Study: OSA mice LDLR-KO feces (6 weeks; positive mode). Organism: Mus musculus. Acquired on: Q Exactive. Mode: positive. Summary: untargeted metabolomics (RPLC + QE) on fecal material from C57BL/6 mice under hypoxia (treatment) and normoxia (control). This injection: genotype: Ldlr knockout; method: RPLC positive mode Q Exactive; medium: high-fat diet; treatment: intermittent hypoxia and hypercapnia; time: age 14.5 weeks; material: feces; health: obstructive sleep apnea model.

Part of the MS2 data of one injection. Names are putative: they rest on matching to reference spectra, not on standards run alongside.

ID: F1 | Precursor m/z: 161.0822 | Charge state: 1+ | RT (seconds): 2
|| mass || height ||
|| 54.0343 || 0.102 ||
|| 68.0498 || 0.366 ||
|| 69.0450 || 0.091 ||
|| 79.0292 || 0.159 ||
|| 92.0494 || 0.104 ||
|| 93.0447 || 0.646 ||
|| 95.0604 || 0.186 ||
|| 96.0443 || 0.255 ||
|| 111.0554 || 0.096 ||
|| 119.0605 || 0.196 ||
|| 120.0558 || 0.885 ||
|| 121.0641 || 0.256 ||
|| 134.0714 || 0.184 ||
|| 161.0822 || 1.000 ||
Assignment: The ion is C8H9N4+. Confidence 1.00.
Fragment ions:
- 54.0343 C3H4N+ (C5H5N3 lost)
- 68.0498 C4H6N+ (C4H3N3 lost)
- 69.0450 C3H5N2+ (C5H4N2 lost)
- 79.0292 C4H3N2+ (C4H6N2 lost)
- 92.0494 C6H6N+ (C2H3N3 lost)
- 93.0447 C5H5N2+ (C3H4N2 lost)
- 95.0604 C5H7N2+ (C3H2N2 lost)
- 119.0605 C7H7N2+ (CH2N2 lost)
- 120.0558 C6H6N3+ (C2H3N lost)
- 121.0641 C6H7N3+•
- 134.0714 C7H8N3+ (HCN lost)
- 161.0822 precursor

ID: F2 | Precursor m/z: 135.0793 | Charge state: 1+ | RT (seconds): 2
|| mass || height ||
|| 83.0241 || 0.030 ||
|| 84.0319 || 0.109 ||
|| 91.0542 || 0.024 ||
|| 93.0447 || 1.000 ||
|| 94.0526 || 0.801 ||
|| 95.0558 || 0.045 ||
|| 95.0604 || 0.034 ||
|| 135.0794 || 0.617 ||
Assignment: Unassigned.

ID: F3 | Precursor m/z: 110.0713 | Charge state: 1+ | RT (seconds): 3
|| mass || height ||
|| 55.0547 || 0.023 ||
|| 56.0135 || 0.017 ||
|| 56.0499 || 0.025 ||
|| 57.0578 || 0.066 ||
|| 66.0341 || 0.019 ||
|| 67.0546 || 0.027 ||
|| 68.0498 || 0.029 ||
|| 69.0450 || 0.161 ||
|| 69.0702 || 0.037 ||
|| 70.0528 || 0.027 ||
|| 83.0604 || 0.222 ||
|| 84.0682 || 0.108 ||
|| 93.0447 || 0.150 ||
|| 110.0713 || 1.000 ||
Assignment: The ion is C5H8N3+. Confidence 1.00.
Fragment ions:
- 55.0547 C4H7+ (CHN3 lost)
- 56.0499 C3H6N+ (C2H2N2 lost)
- 66.0341 C4H4N+ (CH4N2 lost)
- 68.0498 C4H6N+ (CH2N2 lost)
- 69.0450 C3H5N2+ (C2H3N lost)
- 83.0604 C4H7N2+ (HCN lost)
- 93.0447 C5H5N2+ (NH3 lost)
- 110.0713 precursor

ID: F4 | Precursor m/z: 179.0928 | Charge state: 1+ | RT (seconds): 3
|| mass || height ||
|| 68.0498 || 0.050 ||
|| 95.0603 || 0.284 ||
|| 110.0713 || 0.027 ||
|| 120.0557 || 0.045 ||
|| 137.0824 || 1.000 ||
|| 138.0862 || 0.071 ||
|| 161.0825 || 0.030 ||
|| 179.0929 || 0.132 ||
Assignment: The ion is C8H11N4O+. Confidence 1.00.
Fragment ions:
- 68.0498 C4H6N+ (C4H5N3O lost)
- 95.0603 C5H7N2+ (C3H4N2O lost)
- 120.0557 C6H6N3+ (C2H5NO lost)
- 137.0824 C6H9N4+ (C2H2O lost)
- 179.0929 precursor

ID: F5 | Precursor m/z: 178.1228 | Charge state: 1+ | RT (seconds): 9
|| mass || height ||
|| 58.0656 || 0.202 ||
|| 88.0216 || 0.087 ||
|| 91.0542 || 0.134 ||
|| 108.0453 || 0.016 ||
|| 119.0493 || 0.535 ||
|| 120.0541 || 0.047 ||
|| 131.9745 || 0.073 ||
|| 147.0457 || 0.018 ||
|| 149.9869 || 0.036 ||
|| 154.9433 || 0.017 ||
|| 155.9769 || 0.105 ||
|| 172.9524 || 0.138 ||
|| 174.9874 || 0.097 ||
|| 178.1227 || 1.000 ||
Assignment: The ion is C11H16NO+. Likely class: Benzene and substituted derivatives. Confidence 0.99.
Fragment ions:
- 58.0656 C3H8N+ (C8H8O lost)
- 91.0542 C7H7+ (C4H9NO lost)
- 119.0493 C8H7O+ (C3H9N lost)
- 178.1227 precursor
Candidates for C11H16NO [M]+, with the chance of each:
- (2-formylphenyl)methyl-trimethylazanium, C[N+](C)(C)Cc1ccccc1C=O, p=28%
- (3-formylphenyl)methyl-trimethylazanium, C[N+](C)(C)Cc1cccc(C=O)c1, p=22%
- trimethyl(phenacyl)azanium, C[N+](C)(C)CC(=O)c1ccccc1, p=10%
- something else, p=40%

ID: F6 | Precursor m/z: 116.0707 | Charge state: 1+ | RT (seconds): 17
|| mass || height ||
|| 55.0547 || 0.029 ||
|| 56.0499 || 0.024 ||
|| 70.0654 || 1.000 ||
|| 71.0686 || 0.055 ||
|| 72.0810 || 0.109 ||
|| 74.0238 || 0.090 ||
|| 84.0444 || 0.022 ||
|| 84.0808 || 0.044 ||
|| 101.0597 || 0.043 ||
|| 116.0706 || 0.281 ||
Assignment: The ion is C5H10NO2+. Likely class: Carboxylic acids and derivatives. May be an in-source fragment. Confidence 1.00.
Fragment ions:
- 70.0654 C4H8N+ (CH2O2 lost)
- 72.0810 C4H10N+ (CO2 lost)
- 74.0238 C2H4NO2+ (C3H6 lost)
- 116.0706 precursor

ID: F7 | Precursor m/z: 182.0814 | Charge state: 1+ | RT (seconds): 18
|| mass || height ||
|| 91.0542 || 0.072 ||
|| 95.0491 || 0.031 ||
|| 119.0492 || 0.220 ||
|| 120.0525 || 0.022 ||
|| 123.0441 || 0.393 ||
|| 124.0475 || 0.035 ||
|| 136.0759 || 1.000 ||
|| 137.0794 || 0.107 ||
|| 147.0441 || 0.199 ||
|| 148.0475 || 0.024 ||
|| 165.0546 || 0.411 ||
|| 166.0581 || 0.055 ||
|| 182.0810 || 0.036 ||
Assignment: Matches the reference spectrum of Tyrosine. Formula C9H11NO3, ion [M+H]+, structure NC(Cc1ccc(O)cc1)C(=O)O. Compound class: Carboxylic acids and derivatives.
Fragment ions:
- 91.0542 C7H7+ (C2H5NO3 lost)
- 95.0491 C6H7O+ (C3H5NO2 lost)
- 119.0492 C8H7O+ (CH5NO2 lost)
- 123.0441 C7H7O2+ (C2H5NO lost)
- 136.0759 C8H10NO+ (CH2O2 lost)
- 147.0441 C9H7O2+ (H2O + NH3 lost)
- 165.0546 C9H9O3+ (NH3 lost)
- 182.0810 precursor

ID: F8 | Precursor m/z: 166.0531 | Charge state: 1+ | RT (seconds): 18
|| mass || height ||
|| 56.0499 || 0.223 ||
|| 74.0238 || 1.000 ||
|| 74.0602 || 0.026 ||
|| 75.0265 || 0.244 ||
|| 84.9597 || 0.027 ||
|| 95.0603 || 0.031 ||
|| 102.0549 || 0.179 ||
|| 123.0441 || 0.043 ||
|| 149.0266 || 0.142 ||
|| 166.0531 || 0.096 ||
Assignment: Methionine sulfoxide, C5H11NO3S, [M+H]+, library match (level 2). SMILES C(CS(C)=O)C(N)C(=O)O. (Organic acids and derivatives / Carboxylic acids and derivatives).
Fragment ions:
- 56.0499 C3H6N+ (C2H6O3S lost)
- 74.0238 C2H4NO2+ (C3H8OS lost)
- 74.0602 C3H8NO+ (C2H4O2S lost)
- 102.0549 C4H8NO2+ (CH4OS lost)
- 149.0266 C5H9O3S+ (NH3 lost)
- 166.0531 precursor

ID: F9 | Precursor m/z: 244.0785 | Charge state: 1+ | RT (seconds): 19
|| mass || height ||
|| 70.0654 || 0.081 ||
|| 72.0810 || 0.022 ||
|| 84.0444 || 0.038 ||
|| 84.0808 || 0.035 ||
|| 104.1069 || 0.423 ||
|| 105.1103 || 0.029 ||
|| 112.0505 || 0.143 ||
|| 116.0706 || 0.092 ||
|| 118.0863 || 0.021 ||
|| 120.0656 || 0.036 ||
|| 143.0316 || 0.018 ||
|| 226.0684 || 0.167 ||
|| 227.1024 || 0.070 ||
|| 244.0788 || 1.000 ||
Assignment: Ion C8H15NNaO6+, likely [M+Na]+ of C8H15NO6; structure open. Likely class: Organooxygen compounds. Confidence 0.97.
Fragment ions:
- 70.0654 C4H8N+ (C4H7NaO6 lost)
- 72.0810 C4H10N+ (C4H5NaO6 lost)
- 84.0444 C4H6NO+ (C4H9NaO5 lost)
- 84.0808 C5H10N+ (C3H5NaO6 lost)
- 104.1069 C5H14NO+ (C3HNaO5 lost)
- 116.0706 C5H10NO2+ (C3H5NaO4 lost)
- 118.0863 C5H12NO2+ (C3H3NaO4 lost)
- 120.0656 C4H10NO3+ (C4H5NaO3 lost)
- 143.0316 C4H8NaO4+ (C4H7NO2 lost)
- 226.0684 C8H13NNaO5+ (H2O lost)
- 244.0788 precursor
Candidates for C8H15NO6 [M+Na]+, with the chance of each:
- N-Acetyl-D-Mannosamine, CC(=O)NC(C=O)C(O)C(O)C(O)CO, p=26%
- N-acetylglucosamine, CC(=O)NC1C(O)OC(CO)C(O)C1O, p=22%
- something else, p=52%

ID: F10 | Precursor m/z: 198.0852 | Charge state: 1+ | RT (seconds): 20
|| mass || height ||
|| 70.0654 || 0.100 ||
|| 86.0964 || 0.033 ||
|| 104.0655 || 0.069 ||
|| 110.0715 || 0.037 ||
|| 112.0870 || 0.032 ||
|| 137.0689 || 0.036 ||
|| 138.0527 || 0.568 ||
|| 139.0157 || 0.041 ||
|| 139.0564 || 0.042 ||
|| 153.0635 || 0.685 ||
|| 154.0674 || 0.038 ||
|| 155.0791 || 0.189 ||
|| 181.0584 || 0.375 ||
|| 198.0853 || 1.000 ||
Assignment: Level 2: Citrulline | C6H13N3O3 | [M+Na]+ | N(CCCC(N)C(=O)O)C(N)=O. Class: Carboxylic acids and derivatives.
Fragment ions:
- 137.0689 C5H10N2NaO+ (CH3NO2 lost)
- 138.0527 C5H9NNaO2+ (CH4N2O lost)
- 153.0635 C5H10N2NaO2+ (CH3NO lost)
- 155.0791 C5H12N2NaO2+ (HNCO lost)
- 181.0584 C6H10N2NaO3+ (NH3 lost)
- 198.0853 precursor

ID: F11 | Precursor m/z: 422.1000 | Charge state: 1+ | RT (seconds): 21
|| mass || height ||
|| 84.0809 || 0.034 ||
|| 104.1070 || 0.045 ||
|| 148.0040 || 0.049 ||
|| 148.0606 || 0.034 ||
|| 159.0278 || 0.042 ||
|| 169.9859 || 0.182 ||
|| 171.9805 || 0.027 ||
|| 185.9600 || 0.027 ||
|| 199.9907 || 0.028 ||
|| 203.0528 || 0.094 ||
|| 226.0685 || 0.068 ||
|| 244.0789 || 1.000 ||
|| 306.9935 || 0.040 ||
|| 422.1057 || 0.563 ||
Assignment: Not annotated.

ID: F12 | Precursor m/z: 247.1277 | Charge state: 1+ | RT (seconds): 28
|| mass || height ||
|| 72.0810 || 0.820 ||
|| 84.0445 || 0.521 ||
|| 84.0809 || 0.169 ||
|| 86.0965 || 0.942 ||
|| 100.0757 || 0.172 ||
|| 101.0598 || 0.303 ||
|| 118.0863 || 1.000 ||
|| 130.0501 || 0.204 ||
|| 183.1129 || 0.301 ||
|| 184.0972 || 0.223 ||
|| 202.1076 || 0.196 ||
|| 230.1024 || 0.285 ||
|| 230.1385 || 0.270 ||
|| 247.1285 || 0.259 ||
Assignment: Ion C10H19N2O5+, likely [M+H]+ of C10H18N2O5; structure open. Likely class: Carboxylic acids and derivatives. Confidence 0.94.
Fragment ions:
- 72.0810 C4H10N+ (C6H9NO5 lost)
- 84.0445 C4H6NO+ (C6H13NO4 lost)
- 84.0809 C5H10N+ (C5H9NO5 lost)
- 86.0965 C5H12N+ (C5H7NO5 lost)
- 100.0757 C5H10NO+ (C5H9NO4 lost)
- 101.0598 C5H9O2+ (C5H10N2O3 lost)
- 118.0863 C5H12NO2+ (C5H7NO3 lost)
- 130.0501 C5H8NO3+ (C5H11NO2 lost)
- 183.1129 C9H15N2O2+ (CH2O2 + H2O lost)
- 184.0972 C9H14NO3+ (CH5NO2 lost)
- 202.1076 C9H16NO4+ (CH3NO lost)
- 230.1024 C10H16NO5+ (NH3 lost)
- 247.1285 precursor
Candidates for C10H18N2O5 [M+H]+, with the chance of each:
- H-glu-val-oh, CC(C)C(NC(=O)C(N)CCC(=O)O)C(=O)O, p=42%
- gamma-glutamylvaline, CC(C)C(NC(=O)CCC(N)C(=O)O)C(=O)O, p=5%
- something else, p=53%

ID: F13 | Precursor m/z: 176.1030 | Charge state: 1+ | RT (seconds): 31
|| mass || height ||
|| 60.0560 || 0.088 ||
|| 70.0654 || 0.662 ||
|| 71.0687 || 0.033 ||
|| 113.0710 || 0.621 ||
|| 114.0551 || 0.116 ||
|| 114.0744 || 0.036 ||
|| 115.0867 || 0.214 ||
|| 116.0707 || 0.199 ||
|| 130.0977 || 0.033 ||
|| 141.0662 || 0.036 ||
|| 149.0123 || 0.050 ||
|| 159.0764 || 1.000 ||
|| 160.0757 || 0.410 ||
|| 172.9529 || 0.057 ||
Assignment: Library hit: Citrulline; C6H13N3O3; [M+H]+; C(N)(=O)NCCCC(N)C(=O)O. (Organic acids and derivatives / Carboxylic acids and derivatives).
Fragment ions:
- 70.0654 C4H8N+ (C2H6N2O3 lost)
- 113.0710 C5H9N2O+ (CH5NO2 lost)
- 114.0551 C5H8NO2+ (CH6N2O lost)
- 115.0867 C5H11N2O+ (CH3NO2 lost)
- 116.0707 C5H10NO2+ (CH4N2O lost)
- 130.0977 C5H12N3O+ (CH2O2 lost)
- 141.0662 C6H9N2O2+ (H2O + NH3 lost)
- 159.0764 C6H11N2O3+ (NH3 lost)

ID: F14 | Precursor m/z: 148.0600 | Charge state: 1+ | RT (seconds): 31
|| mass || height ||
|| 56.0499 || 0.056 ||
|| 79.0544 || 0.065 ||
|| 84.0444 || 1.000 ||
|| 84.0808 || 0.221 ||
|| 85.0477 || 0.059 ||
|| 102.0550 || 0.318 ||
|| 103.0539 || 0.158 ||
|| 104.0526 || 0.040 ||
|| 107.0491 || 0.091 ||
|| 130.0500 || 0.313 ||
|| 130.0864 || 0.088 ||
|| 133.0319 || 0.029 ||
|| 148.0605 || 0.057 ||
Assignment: [M+H]+ of C5H9NO4: glutamic acid, NC(CCC(=O)O)C(=O)O. Likely class: Carboxylic acids and derivatives. Confidence 0.98.
Fragment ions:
- 56.0499 C3H6N+ (C2H4O4 lost)
- 84.0444 C4H6NO+ (CH2O2 + H2O lost)
- 102.0550 C4H8NO2+ (CH2O2 lost)
- 130.0500 C5H8NO3+ (H2O lost)
- 148.0605 precursor
Candidates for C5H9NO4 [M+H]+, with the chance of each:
- glutamic acid, NC(CCC(=O)O)C(=O)O, p=98%
- something else, p=2%

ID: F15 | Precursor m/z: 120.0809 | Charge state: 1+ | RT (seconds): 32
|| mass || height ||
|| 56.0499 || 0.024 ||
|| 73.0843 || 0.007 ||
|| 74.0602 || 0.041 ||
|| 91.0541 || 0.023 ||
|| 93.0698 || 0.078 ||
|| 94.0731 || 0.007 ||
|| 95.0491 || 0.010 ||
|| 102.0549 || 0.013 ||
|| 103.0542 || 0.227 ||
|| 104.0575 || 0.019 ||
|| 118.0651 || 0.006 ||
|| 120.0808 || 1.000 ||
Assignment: The ion is C8H10N+. Confidence 1.00.
Fragment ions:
- 56.0499 C3H6N+ (C5H4 lost)
- 91.0541 C7H7+ (CH3N lost)
- 93.0698 C7H9+ (HCN lost)
- 103.0542 C8H7+ (NH3 lost)
- 120.0808 precursor

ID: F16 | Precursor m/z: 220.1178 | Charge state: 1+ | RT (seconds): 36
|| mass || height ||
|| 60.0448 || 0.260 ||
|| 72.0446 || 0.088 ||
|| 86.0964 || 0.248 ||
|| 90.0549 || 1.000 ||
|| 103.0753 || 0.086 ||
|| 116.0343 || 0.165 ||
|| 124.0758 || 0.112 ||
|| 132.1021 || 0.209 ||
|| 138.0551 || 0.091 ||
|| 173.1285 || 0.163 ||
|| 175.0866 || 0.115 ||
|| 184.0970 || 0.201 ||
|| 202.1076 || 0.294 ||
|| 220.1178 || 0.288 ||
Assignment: C9H17NO5, [M+H]+: pantothenic acid or an isomer (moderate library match). CC(C)(CO)C(O)C(=O)NCCC(=O)O. (Organic oxygen compounds / Organooxygen compounds).
Fragment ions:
- 72.0446 C3H6NO+ (C6H12O4 lost)
- 86.0964 C5H12N+ (C4H6O5 lost)
- 90.0549 C3H8NO2+ (C6H10O3 lost)
- 103.0753 C5H11O2+ (C4H7NO3 lost)
- 116.0343 C4H6NO3+ (C5H12O2 lost)
- 124.0758 C7H10NO+ (C2H8O4 lost)
- 184.0970 C9H14NO3+ (2 H2O lost)
- 202.1076 C9H16NO4+ (H2O lost)
- 220.1178 precursor

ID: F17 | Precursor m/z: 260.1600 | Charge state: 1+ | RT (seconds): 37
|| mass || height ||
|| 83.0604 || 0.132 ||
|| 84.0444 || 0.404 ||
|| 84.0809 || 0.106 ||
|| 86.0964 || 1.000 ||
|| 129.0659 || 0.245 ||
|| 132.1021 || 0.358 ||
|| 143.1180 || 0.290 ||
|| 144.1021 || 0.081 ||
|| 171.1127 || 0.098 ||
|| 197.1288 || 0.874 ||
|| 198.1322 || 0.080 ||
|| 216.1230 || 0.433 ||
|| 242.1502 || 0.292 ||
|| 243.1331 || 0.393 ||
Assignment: Ion C11H22N3O4+, likely [M+H]+ of C11H21N3O4; structure open. Likely class: Carboxylic acids and derivatives. Confidence 0.96.
Fragment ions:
- 83.0604 C4H7N2+ (C7H15NO4 lost)
- 84.0444 C4H6NO+ (C7H16N2O3 lost)
- 84.0809 C5H10N+ (C6H12N2O4 lost)
- 86.0964 C5H12N+ (C6H10N2O4 lost)
- 129.0659 C5H9N2O2+ (C6H13NO2 lost)
- 132.1021 C6H14NO2+ (C5H8N2O2 lost)
- 143.1180 C7H15N2O+ (C4H7NO3 lost)
- 144.1021 C7H14NO2+ (C4H8N2O2 lost)
- 171.1127 C8H15N2O2+ (C3H7NO2 lost)
- 197.1288 C10H17N2O2+ (CH5NO2 lost)
- 216.1230 C10H18NO4+ (CH4N2 lost)
- 242.1502 C11H20N3O3+ (H2O lost)
- 243.1331 C11H19N2O4+ (NH3 lost)
Candidates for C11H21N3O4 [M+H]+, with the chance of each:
- Gln-Ile, CCC(C)C(NC(=O)C(N)CCC(N)=O)C(=O)O, p=10%
- Gln-Leu, CC(C)CC(NC(=O)C(N)CCC(N)=O)C(=O)O, p=6%
- something else, p=84%

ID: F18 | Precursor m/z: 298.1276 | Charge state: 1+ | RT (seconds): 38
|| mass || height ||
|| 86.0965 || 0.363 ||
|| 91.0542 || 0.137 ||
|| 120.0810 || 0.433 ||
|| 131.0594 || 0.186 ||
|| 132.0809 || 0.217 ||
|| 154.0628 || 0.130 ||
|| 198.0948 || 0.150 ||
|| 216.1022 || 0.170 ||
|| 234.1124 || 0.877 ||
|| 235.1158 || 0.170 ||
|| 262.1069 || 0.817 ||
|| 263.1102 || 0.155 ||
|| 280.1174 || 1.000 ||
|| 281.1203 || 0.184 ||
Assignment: Ion C14H20NO6+, likely [M+H]+ of C14H19NO6; structure open. Likely class: Carboxylic acids and derivatives. Confidence 0.95.
Fragment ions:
- 86.0965 C5H12N+
- 91.0542 C7H7+
- 120.0810 C8H10N+ (C6H10O6 lost)
- 132.0809 C9H10N+ (C5H10O6 lost)
- 154.0628 C8H10O3+•
- 216.1022 C13H14NO2+ (CH6O4 lost)
- 234.1124 C13H16NO3+ (CH2O2 + H2O lost)
- 262.1069 C14H16NO4+ (2 H2O lost)
- 280.1174 C14H18NO5+ (H2O lost)
Candidates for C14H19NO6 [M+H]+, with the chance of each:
- O=C(O)C(Cc1ccccc1)NCC1(O)OCC(O)C1O, p=24%
- O=C(O)C(Cc1ccccc1)NCC(=O)C(O)C(O)CO, p=19%
- something else, p=57%

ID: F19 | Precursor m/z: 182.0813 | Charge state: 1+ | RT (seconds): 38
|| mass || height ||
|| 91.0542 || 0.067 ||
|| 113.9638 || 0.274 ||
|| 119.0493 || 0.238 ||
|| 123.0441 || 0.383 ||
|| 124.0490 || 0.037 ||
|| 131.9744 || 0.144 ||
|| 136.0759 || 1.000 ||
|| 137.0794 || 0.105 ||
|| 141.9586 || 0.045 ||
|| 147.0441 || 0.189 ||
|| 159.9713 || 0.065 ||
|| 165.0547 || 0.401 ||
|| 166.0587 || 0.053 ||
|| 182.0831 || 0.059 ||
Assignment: [M+H]+ of C9H11NO3. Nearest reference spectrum Tyrosine, NC(Cc1ccc(O)cc1)C(=O)O; the fit is partial, so an isomer is as likely. Class: Carboxylic acids and derivatives.
Fragment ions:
- 91.0542 C7H7+ (C2H5NO3 lost)
- 119.0493 C8H7O+ (CH5NO2 lost)
- 123.0441 C7H7O2+ (C2H5NO lost)
- 136.0759 C8H10NO+ (CH2O2 lost)
- 147.0441 C9H7O2+ (H2O + NH3 lost)
- 165.0547 C9H9O3+ (NH3 lost)
- 182.0831 precursor

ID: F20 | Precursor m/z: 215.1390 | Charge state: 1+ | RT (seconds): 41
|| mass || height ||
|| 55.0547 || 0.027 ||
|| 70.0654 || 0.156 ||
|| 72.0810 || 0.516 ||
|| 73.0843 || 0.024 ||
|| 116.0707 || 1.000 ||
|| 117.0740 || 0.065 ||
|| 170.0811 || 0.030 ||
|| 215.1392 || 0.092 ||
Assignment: C10H18N2O3, seen as [M+H]+. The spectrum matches Valylproline, CC(C)C(N)C(=O)N1CCCC1C(=O)O (MSI level 2). Stereochemistry is not determined. Class: Organic acids and derivatives > Carboxylic acids and derivatives.
Fragment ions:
- 55.0547 C4H7+ (C6H12N2O3 lost)
- 70.0654 C4H8N+ pyrrolinium (proline/pyrrolidine immonium)
- 72.0810 C4H10N+ valine immonium
- 116.0707 C5H10NO2+ (C5H9NO lost)
- 170.0811 C8H12NO3+ (C2H7N lost)
- 215.1392 precursor
